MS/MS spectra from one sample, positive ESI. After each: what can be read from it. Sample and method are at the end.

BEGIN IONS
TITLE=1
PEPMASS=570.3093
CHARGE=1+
161.1329 49
255.2112 101
353.1784 51
394.3106 83
412.3209 213 C27H42NO2+ (loss of C2H6O6S)
413.3257 67
430.3304 36 C27H44NO3+ (loss of C2H4O5S)
463.2475 43
472.3401 60 C29H46NO4+ (loss of H2O4S)
492.2816 38
510.2877 242 C27H44NO6S+ (loss of C2H4O2)
511.2926 82
552.2993 36
570.3089 999 C29H48NO8S+ (precursor)
END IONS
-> C29H48NO8S+; most likely C29H47NO8S as [M+H]+. No structure assigned. Class: Steroids and steroid derivatives. RT = 3.8 min

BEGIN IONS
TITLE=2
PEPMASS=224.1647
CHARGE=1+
82.0644 80 C5H8N+ (loss of C8H14O2)
107.0834 138
119.0883 90
121.1009 122 C9H13+ (loss of C4H9NO2)
125.0947 214 C8H13O+ (loss of C5H9NO)
134.0946 489
139.0364 101
143.1060 999 C8H15O2+ (loss of C5H7N)
188.1471 96
197.0042 87
203.0678 117
206.1526 507 C13H20NO+ (loss of H2O)
207.1450 110
224.1661 310 C13H22NO2+ (precursor)
END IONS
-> Ion formula C13H22NO2+; adduct and structure open. RT = 3.9 min

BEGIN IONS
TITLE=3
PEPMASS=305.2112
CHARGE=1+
99.0429 90 C5H7O2+
149.0630 86
149.0964 999 C10H13O+ (loss of C9H16O2)
150.1002 84
185.0791 105
189.1261 78 C13H17O+ (loss of C6H12O2)
195.0917 76
238.9998 76
250.1292 71
254.1156 72
257.1158 71
269.0953 74
290.1984 63
298.1250 74
END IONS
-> Ion formula C19H29O3+; adduct and structure open. RT = 4.4 min

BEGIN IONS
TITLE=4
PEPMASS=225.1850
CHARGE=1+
81.0685 412
83.0839 204
93.0709 121
95.0844 999 C7H11+ (loss of C7H14O2)
107.0855 94 C8H11+ (loss of C6H14O2)
109.1006 420 C8H13+ (loss of C6H12O2)
123.1158 138 C9H15+ (loss of C5H10O2)
133.0994 186
137.0967 178
179.1787 518 C13H23+ (loss of CH2O2)
189.1653 303
190.1706 102
207.1740 730 C14H23O+ (loss of H2O)
225.1859 282 C14H25O2+ (precursor)
END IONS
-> Ion formula C14H25O2+; adduct and structure open. RT = 5.4 min

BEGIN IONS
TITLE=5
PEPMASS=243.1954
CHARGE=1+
81.0687 207 C6H9+ (loss of C8H18O3)
83.0854 122 C6H11+ (loss of C8H16O3)
95.0842 480 C7H11+ (loss of C7H16O3)
97.1001 156 C7H13+ (loss of C7H14O3)
109.1002 296 C8H13+ (loss of C6H14O3)
119.0862 118
123.1161 282 C9H15+ (loss of C5H12O3)
137.0958 107
137.1322 129 C10H17+ (loss of C4H10O3)
179.1790 564 C13H23+ (loss of CH2O2 + H2O)
189.1638 348 C14H21+ (loss of 3 H2O)
207.1744 999 C14H23O+ (loss of 2 H2O)
208.1778 144
225.1852 509
END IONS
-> C14H27O3+; most likely C14H26O3 as [M+H]+. No structure assigned. RT = 5.4 min

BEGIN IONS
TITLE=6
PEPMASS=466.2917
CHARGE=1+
85.1001 65 C6H13+
131.0826 71
161.1033 72
175.1139 65
193.1202 70
294.2761 74
311.2513 77
325.2729 999 C20H37O3+ (loss of C2H8NO4P)
326.2749 209
389.8774 54
449.2831 52
450.3076 58
464.2372 74
464.2725 78
END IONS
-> lysophosphatidylethanolamine; LPE 17:1; C22H44NO7P; [M+H]+. RT = 5.5 min

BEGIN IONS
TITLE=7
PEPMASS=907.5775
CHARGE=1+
216.0611 32
282.2810 65
313.2739 439
314.2760 80
393.2415 34
436.2817 88
437.2877 26
454.2929 999 C28H40NO4+
455.2973 186
456.2944 28
907.5834 98 C42H89N2O14P2+ (precursor)
END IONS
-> Ion formula C42H89N2O14P2+; adduct and structure open. Class: Glycerophospholipids. RT = 5.7 min

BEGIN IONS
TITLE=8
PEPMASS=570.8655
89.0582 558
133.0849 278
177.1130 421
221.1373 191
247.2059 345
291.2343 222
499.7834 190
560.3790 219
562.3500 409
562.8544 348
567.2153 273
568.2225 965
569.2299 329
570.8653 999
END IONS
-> No annotation. RT = 6.2 min

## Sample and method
Species: Homo sapiens
Mass spectrometer: maXis
Run details: material: feces
Project: Danone fermentation study
